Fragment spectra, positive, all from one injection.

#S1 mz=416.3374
> mz 85.0286 intens 100 <C4H5O2+>
> mz 416.3375 intens 39 <C23H46NO5+ (precursor)>
> mz 115.0868 intens 21
> mz 95.0857 intens 17 <C7H11+>
> mz 81.0701 intens 15 <C6H9+>
> mz 261.2213 intens 14
> mz 119.0857 intens 11 <C9H11+>
> mz 60.0813 intens 10 <C3H10N+>
> mz 67.0546 intens 9 <C5H7+>
> mz 109.1014 intens 9 <C8H13+>
> mz 121.1013 intens 8 <C9H13+>
> mz 69.0702 intens 8 <C5H9+>
> mz 107.0857 intens 8 <C8H11+>
> mz 149.1328 intens 7 <C11H17+>
> mz 93.0701 intens 7 <C7H9+>
> mz 147.1171 intens 7 <C11H15+>
> mz 135.1171 intens 7 <C10H15+>
> mz 70.0655 intens 6 <C4H8N+>
> mz 243.2109 intens 6
> mz 145.0496 intens 6 <C6H9O4+>
> mz 133.1013 intens 6 <C10H13+>
> mz 97.1013 intens 5 <C7H13+>
Annotation: acylcarnitine; CAR 16:0;O; C23H45NO5; [M+H]+. RT 4.8 min.

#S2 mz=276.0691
> mz 202.0322 intens 100 <C11H8NOS+ (loss of C3H6O2)>
> mz 276.0692 intens 75 <C14H14NO3S+ (precursor)>
> mz 216.0481 intens 30 <C12H10NOS+ (loss of C2H4O2)>
> mz 244.0430 intens 24 <C13H10NO2S+ (loss of CH4O)>
> mz 171.0681 intens 14 <C11H9NO+•>
> mz 203.0353 intens 11
> mz 172.0762 intens 8 <C11H10NO+ (loss of C3H4O2S)>
> mz 121.1013 intens 7
> mz 169.0526 intens 7
> mz 149.0963 intens 7
> mz 135.1170 intens 6
> mz 204.0479 intens 6 <C11H10NOS+ (loss of C3H4O2)>
> mz 158.0604 intens 5 <C10H8NO+ (loss of C4H6O2S)>
> mz 93.0701 intens 5 <C7H9+ (loss of C7H5NO3S)>
> mz 81.0701 intens 4 <C6H9+ (loss of C8H5NO3S)>
> mz 95.0855 intens 4
> mz 137.0599 intens 4
> mz 107.0856 intens 4
> mz 79.0545 intens 4
> mz 133.1013 intens 4
> mz 245.0466 intens 3
> mz 217.0520 intens 3
Annotation: Composition C14H14NO3S+; not identified further. RT 4.8 min.

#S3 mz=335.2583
> mz 335.2584 intens 100 <C21H35O3+ (precursor)>
> mz 81.0701 intens 90 <C6H9+>
> mz 95.0856 intens 87 <C7H11+>
> mz 67.0547 intens 56 <C5H7+>
> mz 93.0701 intens 52 <C7H9+>
> mz 121.1013 intens 47 <C9H13+>
> mz 320.2953 intens 46
> mz 109.1014 intens 43 <C8H13+>
> mz 107.0856 intens 32 <C8H11+>
> mz 135.1168 intens 30 <C10H15+>
> mz 243.2111 intens 26 <C18H27+ (loss of C3H8O3)>
> mz 57.0340 intens 25 <C3H5O+>
> mz 79.0545 intens 24 <C6H7+>
> mz 133.1015 intens 22 <C10H13+>
> mz 261.2212 intens 21 <C18H29O+ (loss of C3H6O2)>
> mz 69.0703 intens 20 <C5H9+>
> mz 129.0548 intens 20 <C6H9O3+>
> mz 131.0857 intens 19 <C10H11+>
> mz 173.1328 intens 19 <C13H17+ (loss of C8H18O3)>
> mz 105.0701 intens 19 <C8H9+>
> mz 119.0856 intens 18 <C9H11+>
> mz 97.1013 intens 17 <C7H13+>
Annotation: Composition C21H35O3+; not identified further. RT 4.9 min.

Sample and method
Sample origin: Mus musculus
Acquired on: Q Exactive
Method: C18 positive mode DDA Q Exactive
Material: feces
Title: Maternal Infant Mouse Antibiotics
Keywords: antibiotics, milk
Repository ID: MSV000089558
